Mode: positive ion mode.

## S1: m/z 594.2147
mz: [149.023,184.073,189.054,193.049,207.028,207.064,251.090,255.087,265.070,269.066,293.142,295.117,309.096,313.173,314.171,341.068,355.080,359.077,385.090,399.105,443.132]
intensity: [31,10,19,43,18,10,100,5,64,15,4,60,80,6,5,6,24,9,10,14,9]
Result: Ion C28H36NO13+, likely [M+NH4]+ of C28H32O13; structure open. (p = 0.97). Retention 821 s.
Fragment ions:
- 149.023 C8H5O3+
- 184.073 C9H12O4+•
- 189.054 C11H9O3+
- 193.049 C10H9O4+
- 207.028 C10H7O5+
- 207.064 C11H11O4+
- 251.090 C13H15O5+
- 265.070 C13H13O6+
- 269.066 C12H13O7+
- 295.117 C15H19O6+
- 309.096 C15H17O7+
- 355.080 C19H15O7+
- 385.090 C20H17O8+
- 399.105 C21H19O8+
- 443.132 C23H23O9+

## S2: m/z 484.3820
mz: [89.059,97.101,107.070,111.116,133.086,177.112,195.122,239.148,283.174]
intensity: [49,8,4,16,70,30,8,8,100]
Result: Ion C24H54NO8+, likely [M+NH4]+ of C24H50O8; structure open. (p = 0.97). Retention 833 s.
Fragment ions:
- 89.059 C4H9O2+
- 97.101 C7H13+
- 107.070 C4H11O3+
- 111.116 C8H15+
- 133.086 C6H13O3+
- 177.112 C8H17O4+
- 195.122 C8H19O5+
- 239.148 C10H23O6+
- 283.174 C12H27O7+
Candidates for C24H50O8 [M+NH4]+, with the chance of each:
- OCCCCCCCCCCCCOCCOCCOCCOCCOCCOCCO, p=26%
- CCCCCCCCCCC(O)COCCOCCOCCOCCOCCOCCO, p=6%
- other, p=68%

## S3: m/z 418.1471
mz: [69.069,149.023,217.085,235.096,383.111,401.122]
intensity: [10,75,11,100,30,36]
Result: Ion C21H24NO8+, likely [M+NH4]+ of C21H20O8; structure open. (p = 1.00). Retention 839 s.
Fragment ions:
- 69.069 C5H9+
- 149.023 C8H5O3+
- 217.085 C13H13O3+
- 235.096 C13H15O4+
- 383.111 C21H19O7+ loss of H2O + NH3
- 401.122 C21H21O8+ loss of NH3
Candidates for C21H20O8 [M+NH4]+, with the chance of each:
- CC(C)(COC(=O)c1ccc(C(=O)O)cc1)COC(=O)c1ccc(C(=O)O)cc1, p=17%
- CC(C)(COC(=O)c1ccccc1C(=O)O)COC(=O)c1ccccc1C(=O)O, p=7%
- CC(C)(COC(=O)c1cccc(C(=O)O)c1)COC(=O)c1cccc(C(=O)O)c1, p=7%
- 4-[5-(4-carboxybenzoyl)oxypentoxycarbonyl]benzoic acid, O=C(O)c1ccc(C(=O)OCCCCCOC(=O)c2ccc(C(=O)O)cc2)cc1, p=4%
- other, p=65%

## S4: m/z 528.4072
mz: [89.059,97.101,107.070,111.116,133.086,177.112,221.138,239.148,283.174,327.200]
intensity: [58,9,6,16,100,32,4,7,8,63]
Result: Ion C26H58NO9+, likely [M+NH4]+ of C26H54O9; structure open. (p = 0.98). Retention 844 s.
Fragment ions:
- 89.059 C4H9O2+
- 97.101 C7H13+
- 107.070 C4H11O3+
- 111.116 C8H15+
- 133.086 C6H13O3+
- 177.112 C8H17O4+
- 221.138 C10H21O5+
- 239.148 C10H23O6+
- 283.174 C12H27O7+
- 327.200 C14H31O8+
Candidates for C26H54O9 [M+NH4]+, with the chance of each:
- CCCCCCCCCCC(O)COCCOCCOCCOCCOCCOCCOCCO, p=15%
- OCCCCCCCCCCCCOCCOCCOCCOCCOCCOCCOCCO (in silico), p=5%
- CCCCCCCCCCCC(O)OCCOCCOCCOCCOCCOCCOCCO (in silico), p=3%
- other, p=77%

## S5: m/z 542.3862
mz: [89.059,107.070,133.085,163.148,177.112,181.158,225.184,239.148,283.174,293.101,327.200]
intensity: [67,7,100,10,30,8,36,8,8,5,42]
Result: Ion C26H56NO10+, likely [M+NH4]+ of C26H52O10; structure open. (p = 0.90). Retention 844 s.
Fragment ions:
- 89.059 C4H9O2+
- 107.070 C4H11O3+
- 133.085 C6H13O3+
- 163.148 C12H19+
- 177.112 C8H17O4+
- 181.158 C12H21O+
- 225.184 C14H25O2+
- 239.148 C10H23O6+
- 283.174 C12H27O7+
- 327.200 C14H31O8+

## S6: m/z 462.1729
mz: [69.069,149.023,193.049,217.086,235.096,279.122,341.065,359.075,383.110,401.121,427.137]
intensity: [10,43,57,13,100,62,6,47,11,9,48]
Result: Ion C23H28NO9+, likely [M+NH4]+ of C23H24O9; structure open. (p = 0.98). Retention 849 s.
Fragment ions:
- 69.069 C5H9+
- 149.023 C8H5O3+
- 193.049 C10H9O4+
- 217.086 C13H13O3+
- 235.096 C13H15O4+
- 279.122 C15H19O5+
- 359.075 C18H15O8+
- 383.110 C21H19O7+ loss of C2H9NO2
- 401.121 C21H21O8+ loss of C2H7NO
- 427.137 C23H23O8+ loss of H2O + NH3

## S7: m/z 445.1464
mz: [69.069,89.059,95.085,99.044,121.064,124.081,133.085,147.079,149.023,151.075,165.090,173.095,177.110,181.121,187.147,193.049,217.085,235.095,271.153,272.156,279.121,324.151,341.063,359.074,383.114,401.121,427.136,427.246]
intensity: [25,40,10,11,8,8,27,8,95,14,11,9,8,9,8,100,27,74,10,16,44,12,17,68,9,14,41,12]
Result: Ion C23H25O9+, likely [M+H]+ of C23H24O9; structure open. (p = 0.84). Retention 849 s.
Fragment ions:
- 69.069 C5H9+
- 89.059 C4H9O2+
- 95.085 C7H11+
- 99.044 C5H7O2+
- 121.064 C8H9O+
- 133.085 C6H13O3+
- 147.079 C10H11O+
- 149.023 C8H5O3+
- 151.075 C9H11O2+
- 165.090 C10H13O2+
- 173.095 C12H13O+
- 181.121 C11H17O2+
- 187.147 C14H19+
- 193.049 C10H9O4+
- 217.085 C13H13O3+
- 235.095 C13H15O4+
- 279.121 C15H19O5+
- 359.074 C18H15O8+ loss of C5H10O
- 401.121 C21H21O8+ loss of C2H4O
- 427.136 C23H23O8+ loss of H2O

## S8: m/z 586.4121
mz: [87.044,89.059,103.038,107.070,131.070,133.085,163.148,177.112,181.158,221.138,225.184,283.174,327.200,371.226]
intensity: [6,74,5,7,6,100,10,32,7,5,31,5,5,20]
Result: Ion C28H60NO11+, likely [M+NH4]+ of C28H56O11; structure open. (p = 0.94). Retention 852 s.
Fragment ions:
- 87.044 C4H7O2+
- 89.059 C4H9O2+
- 103.038 C4H7O3+
- 107.070 C4H11O3+
- 131.070 C6H11O3+
- 133.085 C6H13O3+
- 163.148 C12H19+
- 177.112 C8H17O4+
- 181.158 C12H21O+
- 221.138 C10H21O5+
- 225.184 C14H25O2+
- 283.174 C12H27O7+
- 327.200 C14H31O8+
- 371.226 C16H35O9+

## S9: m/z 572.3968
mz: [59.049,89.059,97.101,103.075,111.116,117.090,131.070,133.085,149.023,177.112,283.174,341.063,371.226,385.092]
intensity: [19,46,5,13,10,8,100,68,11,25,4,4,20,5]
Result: Ion C27H58NO11+, likely [M+NH4]+ of C27H54O11; structure open. (p = 0.96). Retention 852 s.
Fragment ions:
- 59.049 C3H7O+
- 89.059 C4H9O2+
- 97.101 C7H13+
- 103.075 C5H11O2+
- 111.116 C8H15+
- 117.090 C6H13O2+
- 131.070 C6H11O3+
- 133.085 C6H13O3+
- 149.023 C8H5O3+
- 177.112 C8H17O4+
- 283.174 C12H27O7+
- 371.226 C16H35O9+

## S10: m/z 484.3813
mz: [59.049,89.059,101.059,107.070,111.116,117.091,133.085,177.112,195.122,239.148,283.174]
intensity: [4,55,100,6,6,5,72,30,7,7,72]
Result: Ion C24H54NO8+, likely [M+NH4]+ of C24H50O8; structure open. (p = 0.94). Retention 856 s.
Fragment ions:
- 59.049 C3H7O+
- 89.059 C4H9O2+
- 101.059 C5H9O2+
- 107.070 C4H11O3+
- 111.116 C8H15+
- 117.091 C6H13O2+
- 133.085 C6H13O3+
- 177.112 C8H17O4+
- 195.122 C8H19O5+
- 239.148 C10H23O6+
- 283.174 C12H27O7+
Candidates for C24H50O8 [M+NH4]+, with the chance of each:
- OCCCCCCCCCCCCOCCOCCOCCOCCOCCOCCO, p=26%
- CCCCCCCCCCC(O)COCCOCCOCCOCCOCCOCCO, p=6%
- other, p=68%

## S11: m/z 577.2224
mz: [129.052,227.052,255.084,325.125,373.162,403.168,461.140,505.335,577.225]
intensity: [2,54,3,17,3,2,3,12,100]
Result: Ion C27H38NaO12+, likely [M+Na]+ of C27H38O12; structure open. (p = 0.92). Retention 856 s.
Fragment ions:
- 129.052 C4H10NaO3+
- 227.052 C8H12NaO6+
- 255.084 C10H16NaO6+
- 325.125 C14H22NaO7+
- 373.162 C19H26NaO6+
- 461.140 C21H26NaO10+
- 577.225 precursor

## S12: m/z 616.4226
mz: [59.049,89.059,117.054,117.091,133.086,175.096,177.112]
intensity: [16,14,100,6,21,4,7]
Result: Ion C29H62NO12+, likely [M+NH4]+ of C29H58O12; structure open. Likely class: Carboxylic acids and derivatives. (p = 0.98). Retention 858 s.
Fragment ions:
- 59.049 C3H7O+
- 89.059 C4H9O2+
- 117.054 C5H9O3+
- 117.091 C6H13O2+
- 133.086 C6H13O3+
- 175.096 C8H15O4+
- 177.112 C8H17O4+
Candidates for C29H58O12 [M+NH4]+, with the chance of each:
- CCCCCCCCOCCOCCOCCOCCOCCOCCOCCOCCOCCOCC(=O)OC, p=43%
- other, p=57%

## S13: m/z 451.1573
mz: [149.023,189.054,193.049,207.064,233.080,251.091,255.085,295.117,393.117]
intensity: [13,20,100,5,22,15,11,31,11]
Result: Best ion formula, uncertain: C22H27O10+. (p = 0.85). Retention 860 s.
Fragment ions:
- 149.023 C8H5O3+
- 189.054 C11H9O3+
- 193.049 C10H9O4+
- 207.064 C11H11O4+
- 233.080 C13H13O4+
- 251.091 C13H15O5+
- 255.085 C12H15O6+
- 295.117 C15H19O6+
- 393.117 C19H21O9+ loss of C3H6O

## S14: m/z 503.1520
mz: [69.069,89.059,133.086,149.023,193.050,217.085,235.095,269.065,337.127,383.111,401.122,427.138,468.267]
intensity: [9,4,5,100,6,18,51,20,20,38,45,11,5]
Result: Ion C25H27O11+, likely [M+H]+ of C25H26O11; structure open. (p = 0.88). Retention 864 s.
Fragment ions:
- 69.069 C5H9+
- 89.059 C4H9O2+
- 133.086 C6H13O3+
- 149.023 C8H5O3+
- 193.050 C10H9O4+
- 217.085 C13H13O3+
- 235.095 C13H15O4+
- 269.065 C12H13O7+
- 337.127 C17H21O7+
- 383.111 C21H19O7+
- 401.122 C21H21O8+
- 427.138 C23H23O8+ loss of C2H4O3

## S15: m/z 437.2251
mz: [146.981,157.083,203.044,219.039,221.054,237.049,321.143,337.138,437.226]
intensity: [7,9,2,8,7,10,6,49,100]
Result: Ion C18H39NaO8P+, likely [M+Na]+ of C18H39O8P; structure open. Likely class: Organic phosphoric acids and derivatives. (p = 0.97). Retention 866 s.
Fragment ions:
- 146.981 C2H5NaO4P+
- 157.083 C6H14NaO3+
- 203.044 C6H13NaO4P+
- 219.039 C6H13NaO5P+
- 221.054 C6H15NaO5P+
- 237.049 C6H15NaO6P+
- 321.143 C12H27NaO6P+
- 337.138 C12H27NaO7P+
- 437.226 precursor
Candidates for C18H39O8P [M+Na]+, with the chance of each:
- bis(2-butoxyethyl) 2-(4-hydroxybutoxy)ethyl phosphate, CCCCOCCOP(=O)(OCCOCCCC)OCCOCCCCO, p=36%
- bis(2-butoxyethyl) 2-(3-hydroxybutoxy)ethyl phosphate, CCCCOCCOP(=O)(OCCOCCCC)OCCOCCC(C)O, p=25%
- bis(2-butoxyethyl) 2-(2-hydroxybutoxy)ethyl phosphate, CCCCOCCOP(=O)(OCCOCCCC)OCCOCC(O)CC (in silico), p=4%
- other, p=35%

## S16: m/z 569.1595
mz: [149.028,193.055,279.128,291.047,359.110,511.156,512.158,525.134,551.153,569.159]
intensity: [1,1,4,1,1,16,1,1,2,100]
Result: The ion is C27H30NaO12+. (p = 0.96). Retention 869 s.
Fragment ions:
- 291.047 C12H12NaO7+
- 511.156 C25H28NaO10+ loss of C2H2O2
- 525.134 C25H26NaO11+ loss of C2H4O
- 569.159 precursor

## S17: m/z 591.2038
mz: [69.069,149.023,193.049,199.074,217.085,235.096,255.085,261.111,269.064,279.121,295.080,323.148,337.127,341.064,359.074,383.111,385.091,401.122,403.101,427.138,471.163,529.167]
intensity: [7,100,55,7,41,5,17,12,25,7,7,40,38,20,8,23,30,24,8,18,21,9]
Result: The ion is C29H35O13+. (p = 0.93). Retention 875 s.
Fragment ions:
- 69.069 C5H9+
- 149.023 C8H5O3+
- 193.049 C10H9O4+
- 199.074 C13H11O2+
- 217.085 C13H13O3+
- 235.096 C13H15O4+
- 255.085 C12H15O6+
- 261.111 C15H17O4+
- 269.064 C12H13O7+
- 279.121 C15H19O5+
- 295.080 C14H15O7+
- 323.148 C17H23O6+
- 337.127 C17H21O7+
- 341.064 C18H13O7+
- 359.074 C18H15O8+
- 383.111 C21H19O7+
- 385.091 C20H17O8+
- 401.122 C21H21O8+
- 403.101 C20H19O9+
- 427.138 C23H23O8+
- 471.163 C25H27O9+

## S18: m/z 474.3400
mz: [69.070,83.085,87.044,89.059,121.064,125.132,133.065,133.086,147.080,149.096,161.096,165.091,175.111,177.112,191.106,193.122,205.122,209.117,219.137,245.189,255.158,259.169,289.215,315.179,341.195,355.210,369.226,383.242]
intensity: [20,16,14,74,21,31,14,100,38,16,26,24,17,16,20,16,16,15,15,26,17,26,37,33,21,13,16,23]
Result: Ion C25H48NO7+, likely [M+NH4]+ of C25H44O7; structure open. (p = 0.97). Retention 876 s.
Fragment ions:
- 69.070 C5H9+
- 83.085 C6H11+
- 87.044 C4H7O2+
- 121.064 C8H9O+
- 125.132 C9H17+
- 133.065 C9H9O+
- 147.080 C10H11O+
- 149.096 C10H13O+
- 161.096 C11H13O+
- 165.091 C10H13O2+
- 175.111 C12H15O+
- 191.106 C12H15O2+
- 193.122 C12H17O2+
- 205.122 C13H17O2+
- 209.117 C12H17O3+
- 219.137 C14H19O2+
- 245.189 C17H25O+
- 255.158 C14H23O4+
- 259.169 C17H23O2+
- 315.179 C16H27O6+

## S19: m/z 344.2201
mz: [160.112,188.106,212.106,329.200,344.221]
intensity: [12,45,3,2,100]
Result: Ion C21H30NO3+, likely [M+H]+ of C21H29NO3; structure open. (p = 0.86). Retention 879 s.
Fragment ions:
- 160.112 C11H14N+
- 188.106 C12H14NO+
- 212.106 C14H14NO+
- 344.221 precursor

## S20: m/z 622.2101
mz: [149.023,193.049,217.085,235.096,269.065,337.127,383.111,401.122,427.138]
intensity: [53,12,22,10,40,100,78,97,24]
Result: Ion C29H36NO14+, likely [M+NH4]+ of C29H32O14; structure open. (p = 0.91). Retention 882 s.
Fragment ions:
- 149.023 C8H5O3+
- 193.049 C10H9O4+
- 217.085 C13H13O3+
- 235.096 C13H15O4+
- 269.065 C12H13O7+
- 337.127 C17H21O7+
- 383.111 C21H19O7+
- 401.122 C21H21O8+
- 427.138 C23H23O8+

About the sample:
Source given for the study: environmental samples
MS platform: LTQ Orbitrap Elite
Preparation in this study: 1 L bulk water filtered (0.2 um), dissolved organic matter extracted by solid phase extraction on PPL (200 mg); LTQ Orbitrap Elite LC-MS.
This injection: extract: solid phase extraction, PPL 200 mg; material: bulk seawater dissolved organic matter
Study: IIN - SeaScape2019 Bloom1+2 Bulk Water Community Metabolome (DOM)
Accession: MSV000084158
